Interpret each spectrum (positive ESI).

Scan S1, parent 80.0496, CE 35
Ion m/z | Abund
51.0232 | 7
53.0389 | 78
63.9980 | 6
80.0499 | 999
The ion is C5H6N+. Possibly formed in the source. Elutes at 161 s.
Assigned peaks: 51.0232: C4H3+ loss of CH3N; 53.0389: C4H5+ loss of HCN; 80.0499: precursor

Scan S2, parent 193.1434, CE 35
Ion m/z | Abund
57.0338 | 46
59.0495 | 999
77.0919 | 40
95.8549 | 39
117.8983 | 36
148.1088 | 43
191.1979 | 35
C9H21O4+; most likely C9H20O4 as [M+H]+. No structure assigned. Class: Organooxygen compounds. Elutes at 161 s.
Structure candidates for C9H20O4 [M+H]+, most likely first: 2-[2-(2-hydroxypropoxy)propoxy]propan-1-ol, CC(O)COC(C)COC(C)CO 19%; 1-[2-(2-hydroxypropoxy)propoxy]propan-2-ol, CC(O)COCC(C)OCC(C)O 10%; 3-[3-(3-hydroxypropoxy)propoxy]propan-1-ol, OCCCOCCCOCCCO 7%; something else 64%
Assigned peaks: 57.0338: C3H5O+; 59.0495: C3H7O+

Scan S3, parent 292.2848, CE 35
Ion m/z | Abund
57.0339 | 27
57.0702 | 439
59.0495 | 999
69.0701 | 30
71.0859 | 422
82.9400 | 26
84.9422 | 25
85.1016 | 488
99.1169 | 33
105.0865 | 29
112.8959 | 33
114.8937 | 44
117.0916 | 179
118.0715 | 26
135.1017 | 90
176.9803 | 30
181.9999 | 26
C16H38NO3+; most likely C16H34O3 as [M+NH4]+. No structure assigned. Elutes at 161 s.
Assigned peaks: 57.0702: C4H9+; 59.0495: C3H7O+; 71.0859: C5H11+; 85.1016: C6H13+; 117.0916: C6H13O2+; 135.1017: C6H15O3+

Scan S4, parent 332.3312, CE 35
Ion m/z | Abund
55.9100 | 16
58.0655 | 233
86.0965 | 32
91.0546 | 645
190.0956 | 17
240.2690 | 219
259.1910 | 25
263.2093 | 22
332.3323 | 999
The ion is C23H42N+. Elutes at 163 s.
Assigned peaks: 58.0655: C3H8N+; 86.0965: C5H12N+; 91.0546: C7H7+; 240.2690: C16H34N+ loss of C7H8; 332.3323: precursor

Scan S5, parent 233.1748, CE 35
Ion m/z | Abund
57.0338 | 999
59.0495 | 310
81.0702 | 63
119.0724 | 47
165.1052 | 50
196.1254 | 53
The ion is C12H25O4+. Elutes at 163 s.
Structure candidates, most likely first: C=CCOCC(C)OCC(C)OCC(C)O as [M+H]+ 5%; Tetrapropylene glycol, CC(O)COC(C)COC(C)COC(C)CO as [M+H-H2O]+ 5%; something else 90%
Assigned peaks: 57.0338: C3H5O+; 59.0495: C3H7O+; 81.0702: C6H9+

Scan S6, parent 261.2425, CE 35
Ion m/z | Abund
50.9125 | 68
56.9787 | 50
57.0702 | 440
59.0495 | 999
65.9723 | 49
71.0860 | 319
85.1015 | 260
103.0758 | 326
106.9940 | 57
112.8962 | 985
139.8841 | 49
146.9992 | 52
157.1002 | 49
C15H33O3+; most likely C15H32O3 as [M+H]+. No structure assigned. Elutes at 163 s.
Structure candidates for C15H32O3 [M+H]+, most likely first: 1-[2-(2-methoxyethoxy)ethoxy]decane, CCCCCCCCCCOCCOCCOC 45%; something else 55%
Assigned peaks: 57.0702: C4H9+; 59.0495: C3H7O+; 71.0860: C5H11+; 85.1015: C6H13+; 103.0758: C5H11O2+

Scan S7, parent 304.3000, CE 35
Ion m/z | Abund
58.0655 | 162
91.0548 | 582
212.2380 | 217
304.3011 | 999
[M]+ of C21H38N: Benzododecinium, CCCCCCCCCCCC[N+](C)(C)Cc1ccccc1, or an isomer much like it. Elutes at 164 s.
Structure candidates for C21H38N [M]+, most likely first: Benzododecinium, CCCCCCCCCCCC[N+](C)(C)Cc1ccccc1 97%; something else 3%
Assigned peaks: 58.0655: C3H8N+; 91.0548: C7H7+; 212.2380: C14H30N+ loss of C7H8; 304.3011: precursor

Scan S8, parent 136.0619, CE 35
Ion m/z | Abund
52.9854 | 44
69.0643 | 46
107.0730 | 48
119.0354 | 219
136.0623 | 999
The ion is C5H6N5+. Elutes at 165 s.
Assigned peaks: 119.0354: C5H3N4+ loss of NH3; 136.0623: precursor

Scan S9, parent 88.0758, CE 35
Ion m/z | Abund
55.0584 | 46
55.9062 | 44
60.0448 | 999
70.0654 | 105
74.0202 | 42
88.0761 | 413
C4H10NO+; most likely C4H9NO as [M+H]+. No structure assigned. Elutes at 165 s.
Structure candidates for C4H9NO [M+H]+, most likely first: N-ethylacetamide, CCNC(C)=O 15%; Butyramide, CCCC(N)=O 8%; something else 77%
Assigned peaks: 60.0448: C2H6NO+ loss of C2H4; 70.0654: C4H8N+ loss of H2O; 88.0761: precursor

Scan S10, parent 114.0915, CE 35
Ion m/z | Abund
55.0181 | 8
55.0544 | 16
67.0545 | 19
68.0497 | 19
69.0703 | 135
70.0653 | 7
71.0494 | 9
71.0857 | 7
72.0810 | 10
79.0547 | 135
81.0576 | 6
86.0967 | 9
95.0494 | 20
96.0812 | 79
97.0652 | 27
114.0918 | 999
The ion is C6H12NO+. Elutes at 166 s.
Assigned peaks: 55.0181: C3H3O+ loss of C3H9N; 55.0544: C4H7+ loss of C2H5NO; 67.0545: C5H7+ loss of CH5NO; 68.0497: C4H6N+ loss of C2H6O; 69.0703: C5H9+ loss of CH3NO; 70.0653: C4H8N+ loss of C2H4O; 71.0494: C4H7O+ loss of C2H5N; 71.0857: C5H11+ loss of HNCO; 72.0810: C4H10N+ loss of C2H2O; 79.0547: C6H7+ loss of H2O + NH3; 86.0967: C5H12N+ loss of CO; 96.0812: C6H10N+ loss of H2O; 97.0652: C6H9O+ loss of NH3; 114.0918: precursor

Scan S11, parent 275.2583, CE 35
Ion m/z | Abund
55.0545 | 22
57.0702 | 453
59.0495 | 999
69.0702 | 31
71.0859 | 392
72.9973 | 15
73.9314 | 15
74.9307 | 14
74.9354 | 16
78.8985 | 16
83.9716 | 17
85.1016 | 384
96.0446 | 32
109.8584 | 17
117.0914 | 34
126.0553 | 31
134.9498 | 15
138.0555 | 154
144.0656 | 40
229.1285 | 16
C16H35O3+; most likely C16H34O3 as [M+H]+. No structure assigned. Elutes at 166 s.
Structure candidates for C16H34O3 [M+H]+, most likely first: 1-(1-decoxypropan-2-yloxy)propan-2-ol, CCCCCCCCCCOCC(C)OCC(C)O 11%; CC(C)CCCC(C)CCOCC(C)OCC(C)O (in silico) 8%; something else 81%
Assigned peaks: 57.0702: C4H9+; 59.0495: C3H7O+; 71.0859: C5H11+; 85.1016: C6H13+

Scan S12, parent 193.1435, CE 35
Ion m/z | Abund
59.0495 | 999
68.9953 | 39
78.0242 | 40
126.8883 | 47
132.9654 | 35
The ion is C9H21O4+. Elutes at 166 s.
Assigned peaks: 59.0495: C3H7O+

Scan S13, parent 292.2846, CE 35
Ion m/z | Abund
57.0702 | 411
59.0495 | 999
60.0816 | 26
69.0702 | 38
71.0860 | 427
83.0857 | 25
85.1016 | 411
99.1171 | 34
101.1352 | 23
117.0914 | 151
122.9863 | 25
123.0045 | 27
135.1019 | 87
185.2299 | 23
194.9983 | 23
C16H38NO3+; most likely C16H34O3 as [M+NH4]+. No structure assigned. Elutes at 167 s.
Assigned peaks: 57.0702: C4H9+; 59.0495: C3H7O+; 71.0860: C5H11+; 85.1016: C6H13+; 117.0914: C6H13O2+; 135.1019: C6H15O3+

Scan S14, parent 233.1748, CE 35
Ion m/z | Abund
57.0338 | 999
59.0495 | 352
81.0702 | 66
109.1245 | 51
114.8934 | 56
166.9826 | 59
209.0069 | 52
The ion is C12H25O4+. Elutes at 168 s.
Structure candidates, most likely first: C=CCOCC(C)OCC(C)OCC(C)O as [M+H]+ 5%; Tetrapropylene glycol, CC(O)COC(C)COC(C)COC(C)CO as [M+H-H2O]+ 5%; something else 90%
Assigned peaks: 57.0338: C3H5O+; 59.0495: C3H7O+; 81.0702: C6H9+

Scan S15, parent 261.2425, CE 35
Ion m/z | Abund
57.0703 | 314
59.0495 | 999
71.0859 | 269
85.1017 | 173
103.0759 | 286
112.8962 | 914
C15H33O3+; most likely C15H32O3 as [M+H]+. No structure assigned. Elutes at 168 s.
Structure candidates for C15H32O3 [M+H]+, most likely first: 1-[2-(2-methoxyethoxy)ethoxy]decane, CCCCCCCCCCOCCOCCOC 45%; something else 55%
Assigned peaks: 57.0703: C4H9+; 59.0495: C3H7O+; 71.0859: C5H11+; 85.1017: C6H13+; 103.0759: C5H11O2+

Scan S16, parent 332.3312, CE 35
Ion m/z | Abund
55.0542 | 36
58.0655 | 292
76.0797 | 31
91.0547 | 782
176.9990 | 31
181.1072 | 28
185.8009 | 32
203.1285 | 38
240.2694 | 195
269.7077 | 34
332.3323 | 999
The ion is C23H42N+. Elutes at 169 s.
Assigned peaks: 55.0542: C4H7+; 58.0655: C3H8N+; 91.0547: C7H7+; 240.2694: C16H34N+ loss of C7H8; 332.3323: precursor

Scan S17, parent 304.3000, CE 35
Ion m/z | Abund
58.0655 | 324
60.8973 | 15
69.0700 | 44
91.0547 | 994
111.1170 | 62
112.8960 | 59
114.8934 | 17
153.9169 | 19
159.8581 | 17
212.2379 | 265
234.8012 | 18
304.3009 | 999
The ion is C21H38N+. Class: Benzene and substituted derivatives. Elutes at 169 s.
Assigned peaks: 58.0655: C3H8N+; 69.0700: C5H9+; 91.0547: C7H7+; 111.1170: C8H15+; 212.2379: C14H30N+ loss of C7H8; 304.3009: precursor

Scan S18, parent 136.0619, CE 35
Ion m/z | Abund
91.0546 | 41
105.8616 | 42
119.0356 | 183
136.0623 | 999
The ion is C5H6N5+. Elutes at 170 s.
Assigned peaks: 119.0356: C5H3N4+ loss of NH3; 136.0623: precursor

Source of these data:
Organism or sample type: Vibrio cholerae
Instrument: Thermo Fusion Orbitrap
Study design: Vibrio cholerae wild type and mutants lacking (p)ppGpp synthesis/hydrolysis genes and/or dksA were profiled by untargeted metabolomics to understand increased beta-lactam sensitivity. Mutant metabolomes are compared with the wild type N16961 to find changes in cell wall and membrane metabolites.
Strain: N16961 background
Method: hilic pos
Genotype: wild type
Material: bacterial cells
Project: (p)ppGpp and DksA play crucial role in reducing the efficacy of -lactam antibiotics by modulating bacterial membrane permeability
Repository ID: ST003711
